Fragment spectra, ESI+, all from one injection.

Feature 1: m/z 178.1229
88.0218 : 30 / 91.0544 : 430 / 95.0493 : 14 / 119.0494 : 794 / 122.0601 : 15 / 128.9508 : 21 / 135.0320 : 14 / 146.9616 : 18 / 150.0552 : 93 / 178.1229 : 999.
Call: Composition C11H16NO+; not identified further. (p = 1.00). Elutes at 13.2 min.
Structure candidates for C11H16NO [M]+, most likely first: [(E)-2-(4-hydroxyphenyl)ethenyl]-trimethylazanium, C[N+](C)(C)C=Cc1ccc(O)cc1, p=12%; trimethyl(phenacyl)azanium, C[N+](C)(C)CC(=O)c1ccccc1, p=10%; trimethyl-(4-methylbenzoyl)azanium, Cc1ccc(C(=O)[N+](C)(C)C)cc1, p=6%; (2-formylphenyl)methyl-trimethylazanium, C[N+](C)(C)Cc1ccccc1C=O, p=5%; other, p=67%
Peak formulas, by exact mass: 91.0544 = C7H7+ (C4H9NO lost); 119.0494 = C8H7O+ (C3H9N lost); 178.1229 = precursor

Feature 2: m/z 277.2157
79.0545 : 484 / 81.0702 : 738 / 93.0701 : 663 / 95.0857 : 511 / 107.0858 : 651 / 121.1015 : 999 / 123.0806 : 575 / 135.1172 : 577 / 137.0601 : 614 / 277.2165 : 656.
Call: Composition C18H29O2+; not identified further. Class: Fatty Acyls. (p = 1.00). Elutes at 13.2 min.
Peak formulas, by exact mass: 79.0545 = C6H7+; 81.0702 = C6H9+; 93.0701 = C7H9+; 95.0857 = C7H11+; 107.0858 = C8H11+; 121.1015 = C9H13+; 123.0806 = C8H11O+; 135.1172 = C10H15+; 137.0601 = C8H9O2+; 277.2165 = precursor

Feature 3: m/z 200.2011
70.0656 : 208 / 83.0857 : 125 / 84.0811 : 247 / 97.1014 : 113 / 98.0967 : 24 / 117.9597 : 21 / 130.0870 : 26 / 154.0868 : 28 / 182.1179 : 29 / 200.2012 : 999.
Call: Likely formula C12H25NO ([M+H]+, ion C12H26NO+). (p = 0.84). Elutes at 13.3 min.
Peak formulas, by exact mass: 70.0656 = C4H8N+; 83.0857 = C6H11+; 84.0811 = C5H10N+; 97.1014 = C7H13+; 98.0967 = C6H12N+; 200.2012 = precursor

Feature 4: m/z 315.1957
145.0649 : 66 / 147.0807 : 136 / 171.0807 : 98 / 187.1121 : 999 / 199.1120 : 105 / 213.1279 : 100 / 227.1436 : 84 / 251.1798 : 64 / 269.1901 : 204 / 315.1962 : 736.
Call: Tentative: 1,4a-dimethyl-9-oxo-7-propan-2-yl-3,4,10,10a-tetrahydro-2H-phenanthrene-1-carboxylic acid (C20H26O3, [M+H]+), CC(C)c1ccc2c(c1)C(=O)CC1C(C)(C(=O)O)CCCC21C, or a close isomer. (Lipids and lipid-like molecules / Prenol lipids). Elutes at 13.3 min.
Peak formulas, by exact mass: 145.0649 = C10H9O+; 147.0807 = C10H11O+; 171.0807 = C12H11O+; 187.1121 = C13H15O+; 199.1120 = C14H15O+; 213.1279 = C15H17O+; 227.1436 = C16H19O+ (C4H8O2 lost); 251.1798 = C19H23+ (CH2O2 + H2O lost); 269.1901 = C19H25O+ (CH2O2 lost); 315.1962 = precursor

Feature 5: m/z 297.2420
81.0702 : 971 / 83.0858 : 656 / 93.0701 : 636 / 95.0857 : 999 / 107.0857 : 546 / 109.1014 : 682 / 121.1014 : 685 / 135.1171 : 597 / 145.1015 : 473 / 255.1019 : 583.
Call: Composition C18H33O3+; not identified further. (p = 1.00). Elutes at 13.4 min.
Peak formulas, by exact mass: 81.0702 = C6H9+; 83.0858 = C6H11+; 93.0701 = C7H9+; 95.0857 = C7H11+; 107.0857 = C8H11+; 109.1014 = C8H13+; 121.1014 = C9H13+; 135.1171 = C10H15+; 145.1015 = C11H13+

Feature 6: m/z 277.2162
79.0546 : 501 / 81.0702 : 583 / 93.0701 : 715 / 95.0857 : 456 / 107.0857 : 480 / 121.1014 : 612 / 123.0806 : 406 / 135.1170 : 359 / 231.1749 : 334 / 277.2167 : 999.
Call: Composition C18H29O2+; not identified further. (p = 1.00). Elutes at 13.5 min.
Peak formulas, by exact mass: 79.0546 = C6H7+; 81.0702 = C6H9+; 93.0701 = C7H9+; 95.0857 = C7H11+; 107.0857 = C8H11+; 121.1014 = C9H13+; 123.0806 = C8H11O+; 135.1170 = C10H15+; 231.1749 = C16H23O+ (C2H6O lost); 277.2167 = precursor

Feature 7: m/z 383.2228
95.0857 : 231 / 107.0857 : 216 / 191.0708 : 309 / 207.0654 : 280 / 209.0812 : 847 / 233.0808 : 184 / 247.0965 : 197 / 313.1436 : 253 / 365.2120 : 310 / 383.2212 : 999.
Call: Level 4: C24H31O4+. Elutes at 13.5 min.
Peak formulas, by exact mass: 95.0857 = C7H11+; 107.0857 = C8H11+; 191.0708 = C11H11O3+; 207.0654 = C11H11O4+; 209.0812 = C11H13O4+; 233.0808 = C13H13O4+; 247.0965 = C14H15O4+; 313.1436 = C19H21O4+ (C5H10 lost); 365.2120 = C24H29O3+ (H2O lost); 383.2212 = precursor

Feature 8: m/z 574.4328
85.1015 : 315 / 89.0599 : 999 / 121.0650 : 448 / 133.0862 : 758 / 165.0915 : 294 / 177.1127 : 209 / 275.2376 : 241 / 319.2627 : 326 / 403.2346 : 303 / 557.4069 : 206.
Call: Likely formula C31H56O8 ([M+NH4]+, ion C31H60NO8+). (p = 0.95). Elutes at 13.6 min.
Structure candidates for C31H56O8 [M+NH4]+, most likely first: CCCCCCCCCCCc1ccc(OCCOCCOCCOCCOCCOCCOCCO)cc1 (in silico), p=15%; other, p=85%
Peak formulas, by exact mass: 85.1015 = C6H13+; 121.0650 = C8H9O+; 165.0915 = C10H13O2+; 275.2376 = C19H31O+; 403.2346 = C20H35O8+; 557.4069 = C31H57O8+ (NH3 lost)

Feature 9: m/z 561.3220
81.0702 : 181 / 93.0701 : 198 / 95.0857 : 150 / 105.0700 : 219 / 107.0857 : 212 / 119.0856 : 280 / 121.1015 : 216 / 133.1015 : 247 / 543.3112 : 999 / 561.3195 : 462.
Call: Best ion formula, uncertain: C35H45O6+. (p = 0.50). Elutes at 13.6 min.
Peak formulas, by exact mass: 81.0702 = C6H9+; 93.0701 = C7H9+; 95.0857 = C7H11+; 105.0700 = C8H9+; 107.0857 = C8H11+; 119.0856 = C9H11+; 121.1015 = C9H13+; 133.1015 = C10H13+; 543.3112 = C35H43O5+ (H2O lost); 561.3195 = precursor

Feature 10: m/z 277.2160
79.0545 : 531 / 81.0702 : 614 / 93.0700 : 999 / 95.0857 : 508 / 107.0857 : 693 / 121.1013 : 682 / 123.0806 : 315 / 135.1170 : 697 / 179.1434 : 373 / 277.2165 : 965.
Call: Composition C18H29O2+; not identified further. (p = 1.00). Elutes at 13.7 min.
Peak formulas, by exact mass: 79.0545 = C6H7+; 81.0702 = C6H9+; 93.0700 = C7H9+; 95.0857 = C7H11+; 107.0857 = C8H11+; 121.1013 = C9H13+; 123.0806 = C8H11O+; 135.1170 = C10H15+; 179.1434 = C12H19O+ (C6H10O lost); 277.2165 = precursor

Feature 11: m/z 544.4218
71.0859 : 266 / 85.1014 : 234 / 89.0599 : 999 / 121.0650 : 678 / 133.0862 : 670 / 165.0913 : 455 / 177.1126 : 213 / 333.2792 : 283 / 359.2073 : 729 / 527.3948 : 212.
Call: Likely formula C30H54O7 ([M+NH4]+, ion C30H58NO7+). Class: Benzene and substituted derivatives. (p = 0.98). Elutes at 13.8 min.
Peak formulas, by exact mass: 71.0859 = C5H11+; 85.1014 = C6H13+; 121.0650 = C8H9O+; 165.0913 = C10H13O2+; 359.2073 = C18H31O7+; 527.3948 = C30H55O7+ (NH3 lost)

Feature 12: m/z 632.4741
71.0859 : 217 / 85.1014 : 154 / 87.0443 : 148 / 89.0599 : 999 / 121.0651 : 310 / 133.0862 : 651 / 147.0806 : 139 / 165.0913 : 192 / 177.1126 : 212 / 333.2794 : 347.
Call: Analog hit: Nonoxynol-9 | CCCCCCCCCc1ccc(OCCOCCOCCOCCOCCOCCOCCOCCOCCO)cc1 | [M+NH4]+ | delta -1.9793 | +CH2 -O. 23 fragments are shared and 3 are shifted. Formula C34H62O9, [M+NH4]+. Treat the relationship as a lead only. Elutes at 13.9 min.
Peak formulas, by exact mass: 71.0859 = C5H11+; 85.1014 = C6H13+; 87.0443 = C4H7O2+; 121.0651 = C8H9O+; 147.0806 = C10H11O+; 165.0913 = C10H13O2+; 333.2794 = C22H37O2+

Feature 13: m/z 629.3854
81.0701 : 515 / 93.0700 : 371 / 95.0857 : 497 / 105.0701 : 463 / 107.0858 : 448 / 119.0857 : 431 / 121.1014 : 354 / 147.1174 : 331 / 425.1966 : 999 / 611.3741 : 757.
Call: Precursor ion composition C40H53O6+; no structure assigned. Elutes at 14.0 min.
Peak formulas, by exact mass: 81.0701 = C6H9+; 93.0700 = C7H9+; 95.0857 = C7H11+; 105.0701 = C8H9+; 107.0858 = C8H11+; 119.0857 = C9H11+; 121.1014 = C9H13+; 147.1174 = C11H15+; 425.1966 = C25H29O6+; 611.3741 = C40H51O5+ (H2O lost)

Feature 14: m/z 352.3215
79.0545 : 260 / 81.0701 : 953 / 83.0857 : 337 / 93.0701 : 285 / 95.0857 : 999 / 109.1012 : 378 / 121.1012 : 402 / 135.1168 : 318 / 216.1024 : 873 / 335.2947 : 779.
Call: Composition C22H42NO2+; not identified further. (p = 1.00). Elutes at 14.0 min.
Peak formulas, by exact mass: 79.0545 = C6H7+; 81.0701 = C6H9+; 83.0857 = C6H11+; 93.0701 = C7H9+; 95.0857 = C7H11+; 109.1012 = C8H13+; 121.1012 = C9H13+; 135.1168 = C10H15+; 335.2947 = C22H39O2+ (NH3 lost)

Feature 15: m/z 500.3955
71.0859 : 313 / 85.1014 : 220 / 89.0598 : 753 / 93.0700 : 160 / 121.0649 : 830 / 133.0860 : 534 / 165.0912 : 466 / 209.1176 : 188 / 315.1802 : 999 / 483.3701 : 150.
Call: Composition C28H54NO6+; not identified further. Class: Benzene and substituted derivatives. (p = 0.96). Elutes at 14.0 min.
Peak formulas, by exact mass: 71.0859 = C5H11+; 85.1014 = C6H13+; 93.0700 = C7H9+; 121.0649 = C8H9O+; 165.0912 = C10H13O2+; 209.1176 = C12H17O3+; 315.1802 = C16H27O6+; 483.3701 = C28H51O6+ (NH3 lost)

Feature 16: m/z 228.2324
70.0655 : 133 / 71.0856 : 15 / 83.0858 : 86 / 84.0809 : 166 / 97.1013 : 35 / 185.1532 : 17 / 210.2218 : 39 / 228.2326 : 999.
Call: Likely formula C14H29NO ([M+H]+, ion C14H30NO+). (p = 0.96). Elutes at 14.2 min.
Structure candidates for C14H29NO [M+H]+, most likely first: N-tetradecylidenehydroxylamine, CCCCCCCCCCCCCC=NO, p=15%; other, p=85%
Peak formulas, by exact mass: 70.0655 = C4H8N+; 71.0856 = C5H11+; 83.0858 = C6H11+; 84.0809 = C5H10N+; 97.1013 = C7H13+; 210.2218 = C14H28N+ (H2O lost); 228.2326 = precursor

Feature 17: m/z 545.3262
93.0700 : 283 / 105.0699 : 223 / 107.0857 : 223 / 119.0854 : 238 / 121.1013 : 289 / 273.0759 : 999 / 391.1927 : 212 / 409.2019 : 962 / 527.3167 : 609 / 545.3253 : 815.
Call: Best ion formula, uncertain: C35H45O5+. (p = 0.54). Elutes at 14.3 min.
Peak formulas, by exact mass: 93.0700 = C7H9+; 105.0699 = C8H9+; 107.0857 = C8H11+; 119.0854 = C9H11+; 121.1013 = C9H13+; 273.0759 = C15H13O5+; 391.1927 = C25H27O4+; 409.2019 = C25H29O5+; 527.3167 = C35H43O4+ (H2O lost); 545.3253 = precursor

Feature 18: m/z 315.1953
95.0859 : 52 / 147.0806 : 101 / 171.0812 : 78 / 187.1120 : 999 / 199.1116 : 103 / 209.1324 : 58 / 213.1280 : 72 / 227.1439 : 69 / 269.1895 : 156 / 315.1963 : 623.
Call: Putatively 1,4a-dimethyl-9-oxo-7-propan-2-yl-3,4,10,10a-tetrahydro-2H-phenanthrene-1-carboxylic acid (C20H26O3, [M+H]+): CC(C)c1ccc2c(c1)C(=O)CC1C(C)(C(=O)O)CCCC21C. Belongs to Lipids and lipid-like molecules > Prenol lipids. Elutes at 14.3 min.
Peak formulas, by exact mass: 147.0806 = C10H11O+; 171.0812 = C12H11O+; 187.1120 = C13H15O+; 199.1116 = C14H15O+; 209.1324 = C16H17+; 213.1280 = C15H17O+; 227.1439 = C16H19O+ (C4H8O2 lost); 269.1895 = C19H25O+ (CH2O2 lost); 315.1963 = precursor

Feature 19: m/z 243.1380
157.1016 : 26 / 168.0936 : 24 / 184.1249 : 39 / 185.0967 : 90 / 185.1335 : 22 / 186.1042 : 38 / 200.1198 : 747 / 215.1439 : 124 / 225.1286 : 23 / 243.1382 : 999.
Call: Composition C16H19O2+; not identified further. (p = 1.00). Elutes at 14.4 min.
Peak formulas, by exact mass: 185.0967 = C13H13O+ (C3H6O lost); 200.1198 = C14H16O+•; 215.1439 = C15H19O+ (CO lost); 243.1382 = precursor

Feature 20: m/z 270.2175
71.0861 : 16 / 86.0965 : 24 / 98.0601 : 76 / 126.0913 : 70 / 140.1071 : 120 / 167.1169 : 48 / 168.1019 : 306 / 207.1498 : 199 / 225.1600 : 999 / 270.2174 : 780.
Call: Likely formula C14H27N3O2 ([M+H]+, ion C14H28N3O2+). (p = 0.90). Elutes at 14.4 min.
Peak formulas, by exact mass: 98.0601 = C5H8NO+; 126.0913 = C7H12NO+; 140.1071 = C8H14NO+; 168.1019 = C9H14NO2+; 207.1498 = C12H19N2O+ (C2H9NO lost); 225.1600 = C12H21N2O2+ (C2H7N lost); 270.2174 = precursor

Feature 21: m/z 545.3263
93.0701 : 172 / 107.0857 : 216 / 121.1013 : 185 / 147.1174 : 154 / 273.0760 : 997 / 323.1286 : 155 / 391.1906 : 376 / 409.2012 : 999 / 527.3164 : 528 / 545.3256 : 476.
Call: Best ion formula, uncertain: C35H45O5+. (p = 0.54). Elutes at 14.4 min.
Peak formulas, by exact mass: 93.0701 = C7H9+; 107.0857 = C8H11+; 121.1013 = C9H13+; 147.1174 = C11H15+; 273.0760 = C15H13O5+; 323.1286 = C20H19O4+; 391.1906 = C25H27O4+; 409.2012 = C25H29O5+; 527.3164 = C35H43O4+ (H2O lost); 545.3256 = precursor

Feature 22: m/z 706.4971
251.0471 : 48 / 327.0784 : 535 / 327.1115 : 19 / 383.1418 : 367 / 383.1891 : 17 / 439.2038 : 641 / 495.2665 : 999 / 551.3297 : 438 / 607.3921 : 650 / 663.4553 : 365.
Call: Unknown. Elutes at 14.5 min.

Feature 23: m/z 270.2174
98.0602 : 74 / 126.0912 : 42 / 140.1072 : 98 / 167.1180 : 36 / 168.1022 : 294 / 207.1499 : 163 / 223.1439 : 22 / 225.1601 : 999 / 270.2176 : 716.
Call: Likely formula C14H27N3O2 ([M+H]+, ion C14H28N3O2+). (p = 0.90). Elutes at 14.6 min.
Peak formulas, by exact mass: 98.0602 = C5H8NO+; 126.0912 = C7H12NO+; 140.1072 = C8H14NO+; 168.1022 = C9H14NO2+; 207.1499 = C12H19N2O+ (C2H9NO lost); 225.1601 = C12H21N2O2+ (C2H7N lost); 270.2176 = precursor

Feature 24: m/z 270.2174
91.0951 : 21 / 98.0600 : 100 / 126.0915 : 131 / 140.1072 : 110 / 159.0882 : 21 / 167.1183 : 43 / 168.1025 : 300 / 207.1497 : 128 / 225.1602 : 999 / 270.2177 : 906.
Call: Likely formula C14H27N3O2 ([M+H]+, ion C14H28N3O2+). (p = 0.90). Elutes at 14.7 min.
Peak formulas, by exact mass: 98.0600 = C5H8NO+; 126.0915 = C7H12NO+; 140.1072 = C8H14NO+; 167.1183 = C9H15N2O+; 168.1025 = C9H14NO2+; 207.1497 = C12H19N2O+ (C2H9NO lost); 225.1602 = C12H21N2O2+ (C2H7N lost); 270.2177 = precursor

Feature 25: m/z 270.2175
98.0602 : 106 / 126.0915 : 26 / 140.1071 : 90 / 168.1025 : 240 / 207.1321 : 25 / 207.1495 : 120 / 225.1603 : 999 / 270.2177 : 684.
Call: Likely formula C14H27N3O2 ([M+H]+, ion C14H28N3O2+). (p = 0.90). Elutes at 14.9 min.
Peak formulas, by exact mass: 98.0602 = C5H8NO+; 140.1071 = C8H14NO+; 168.1025 = C9H14NO2+; 207.1495 = C12H19N2O+ (C2H9NO lost); 225.1603 = C12H21N2O2+ (C2H7N lost); 270.2177 = precursor

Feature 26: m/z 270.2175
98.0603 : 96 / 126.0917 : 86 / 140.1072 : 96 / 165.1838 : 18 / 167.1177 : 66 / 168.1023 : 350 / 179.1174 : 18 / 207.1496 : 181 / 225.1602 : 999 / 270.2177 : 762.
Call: Likely formula C14H27N3O2 ([M+H]+, ion C14H28N3O2+). (p = 0.90). Elutes at 15.0 min.
Peak formulas, by exact mass: 98.0603 = C5H8NO+; 126.0917 = C7H12NO+; 140.1072 = C8H14NO+; 167.1177 = C9H15N2O+; 168.1023 = C9H14NO2+; 207.1496 = C12H19N2O+ (C2H9NO lost); 225.1602 = C12H21N2O2+ (C2H7N lost); 270.2177 = precursor

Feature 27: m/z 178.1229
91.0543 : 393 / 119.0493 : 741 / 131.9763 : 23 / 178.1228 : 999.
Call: Composition C11H16NO+; not identified further. (p = 1.00). Elutes at 15.1 min.
Structure candidates for C11H16NO [M]+, most likely first: trimethyl(phenacyl)azanium, C[N+](C)(C)CC(=O)c1ccccc1, p=14%; (2-formylphenyl)methyl-trimethylazanium, C[N+](C)(C)Cc1ccccc1C=O, p=9%; trimethyl-(4-methylbenzoyl)azanium, Cc1ccc(C(=O)[N+](C)(C)C)cc1, p=7%; [(E)-2-(4-hydroxyphenyl)ethenyl]-trimethylazanium, C[N+](C)(C)C=Cc1ccc(O)cc1, p=6%; other, p=64%
Peak formulas, by exact mass: 91.0543 = C7H7+ (C4H9NO lost); 119.0493 = C8H7O+ (C3H9N lost); 178.1228 = precursor

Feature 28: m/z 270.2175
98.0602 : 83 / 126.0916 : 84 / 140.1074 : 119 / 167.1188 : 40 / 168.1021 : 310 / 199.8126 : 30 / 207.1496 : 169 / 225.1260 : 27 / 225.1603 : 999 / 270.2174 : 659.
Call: Likely formula C14H27N3O2 ([M+H]+, ion C14H28N3O2+). (p = 0.90). Elutes at 15.2 min.
Peak formulas, by exact mass: 98.0602 = C5H8NO+; 126.0916 = C7H12NO+; 140.1074 = C8H14NO+; 167.1188 = C9H15N2O+; 168.1021 = C9H14NO2+; 207.1496 = C12H19N2O+ (C2H9NO lost); 225.1603 = C12H21N2O2+ (C2H7N lost); 270.2174 = precursor

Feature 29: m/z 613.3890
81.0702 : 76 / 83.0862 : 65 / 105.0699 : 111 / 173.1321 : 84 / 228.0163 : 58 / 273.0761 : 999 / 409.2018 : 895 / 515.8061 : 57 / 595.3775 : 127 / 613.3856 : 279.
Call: Level 4: C40H52O5 | [M+H]+. Elutes at 15.3 min.
Peak formulas, by exact mass: 81.0702 = C6H9+; 83.0862 = C6H11+; 105.0699 = C8H9+; 173.1321 = C13H17+; 273.0761 = C15H13O5+; 409.2018 = C25H29O5+; 595.3775 = C40H51O4+ (H2O lost); 613.3856 = precursor

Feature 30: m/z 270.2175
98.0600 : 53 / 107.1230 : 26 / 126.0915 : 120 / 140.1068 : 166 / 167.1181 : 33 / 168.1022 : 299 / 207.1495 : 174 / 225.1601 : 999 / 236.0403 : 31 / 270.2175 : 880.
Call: Likely formula C14H27N3O2 ([M+H]+, ion C14H28N3O2+). (p = 0.90). Elutes at 15.3 min.
Peak formulas, by exact mass: 98.0600 = C5H8NO+; 126.0915 = C7H12NO+; 140.1068 = C8H14NO+; 168.1022 = C9H14NO2+; 207.1495 = C12H19N2O+ (C2H9NO lost); 225.1601 = C12H21N2O2+ (C2H7N lost); 270.2175 = precursor

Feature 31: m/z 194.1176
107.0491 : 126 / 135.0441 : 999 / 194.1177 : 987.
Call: Composition C11H16NO2+; not identified further. (p = 0.99). Elutes at 15.4 min.
Peak formulas, by exact mass: 107.0491 = C7H7O+ (C4H9NO lost); 135.0441 = C8H7O2+ (C3H9N lost); 194.1177 = precursor

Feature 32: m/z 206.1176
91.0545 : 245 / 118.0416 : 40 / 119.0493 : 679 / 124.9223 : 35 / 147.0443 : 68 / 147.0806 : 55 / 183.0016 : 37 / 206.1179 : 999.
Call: Composition C12H16NO2+; not identified further. (p = 1.00). Elutes at 15.5 min.
Peak formulas, by exact mass: 91.0545 = C7H7+; 119.0493 = C8H7O+ (C4H9NO lost); 147.0443 = C9H7O2+ (C3H9N lost); 147.0806 = C10H11O+ (C2H5NO lost); 206.1179 = precursor

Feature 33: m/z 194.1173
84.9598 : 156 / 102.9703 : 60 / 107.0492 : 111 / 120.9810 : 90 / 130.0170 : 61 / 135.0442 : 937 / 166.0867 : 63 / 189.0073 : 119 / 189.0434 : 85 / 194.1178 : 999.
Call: Composition C11H16NO2+; not identified further. (p = 0.99). Elutes at 15.5 min.
Peak formulas, by exact mass: 107.0492 = C7H7O+ (C4H9NO lost); 135.0442 = C8H7O2+ (C3H9N lost); 166.0867 = C9H12NO2+ (C2H4 lost); 194.1178 = precursor

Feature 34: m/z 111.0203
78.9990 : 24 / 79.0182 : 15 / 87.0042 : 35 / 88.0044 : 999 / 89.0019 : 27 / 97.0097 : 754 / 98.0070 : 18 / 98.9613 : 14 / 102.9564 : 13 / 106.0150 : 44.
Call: No confident match or formula. Elutes at 15.5 min.

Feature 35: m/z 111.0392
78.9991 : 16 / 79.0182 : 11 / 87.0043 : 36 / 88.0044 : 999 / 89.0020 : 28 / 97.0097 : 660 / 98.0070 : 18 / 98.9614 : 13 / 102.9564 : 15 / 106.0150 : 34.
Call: No annotation. Elutes at 15.5 min.

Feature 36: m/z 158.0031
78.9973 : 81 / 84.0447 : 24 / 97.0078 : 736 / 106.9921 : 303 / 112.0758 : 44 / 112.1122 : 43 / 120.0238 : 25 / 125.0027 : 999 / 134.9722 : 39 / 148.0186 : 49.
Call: Not annotated. Elutes at 15.5 min.

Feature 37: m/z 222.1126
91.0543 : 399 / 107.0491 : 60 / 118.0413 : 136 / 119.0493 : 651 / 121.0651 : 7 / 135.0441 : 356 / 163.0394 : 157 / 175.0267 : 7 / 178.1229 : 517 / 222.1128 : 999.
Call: Composition C12H16NO3+; not identified further. (p = 1.00). Elutes at 15.6 min.
Peak formulas, by exact mass: 91.0543 = C7H7+; 107.0491 = C7H7O+; 118.0413 = C8H6O+•; 119.0493 = C8H7O+; 135.0441 = C8H7O2+ (C4H9NO lost); 163.0394 = C9H7O3+ (C3H9N lost); 178.1229 = C11H16NO+ (CO2 lost); 222.1128 = precursor

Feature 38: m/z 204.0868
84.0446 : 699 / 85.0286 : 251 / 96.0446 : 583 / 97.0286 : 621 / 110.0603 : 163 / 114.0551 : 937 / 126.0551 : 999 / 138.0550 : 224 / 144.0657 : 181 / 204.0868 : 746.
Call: Composition C8H14NO5+; not identified further. Class: Organooxygen compounds. (p = 1.00). Elutes at 15.6 min.
Peak formulas, by exact mass: 84.0446 = C4H6NO+; 85.0286 = C4H5O2+; 96.0446 = C5H6NO+; 97.0286 = C5H5O2+; 110.0603 = C6H8NO+ (C2H6O4 lost); 114.0551 = C5H8NO2+ (C3H6O3 lost); 126.0551 = C6H8NO2+ (C2H6O3 lost); 138.0550 = C7H8NO2+ (CH6O3 lost); 144.0657 = C6H10NO3+ (C2H4O2 lost); 204.0868 = precursor

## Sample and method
Source: Solanum lycopersicum
Mass spectrometer: Q Exactive
Run details: method: Scherzo column, positive ESI, Q Exactive; extract: moist swab (50% ethanol); material: Surface
Study: Tomato Endophyte Positive Mode
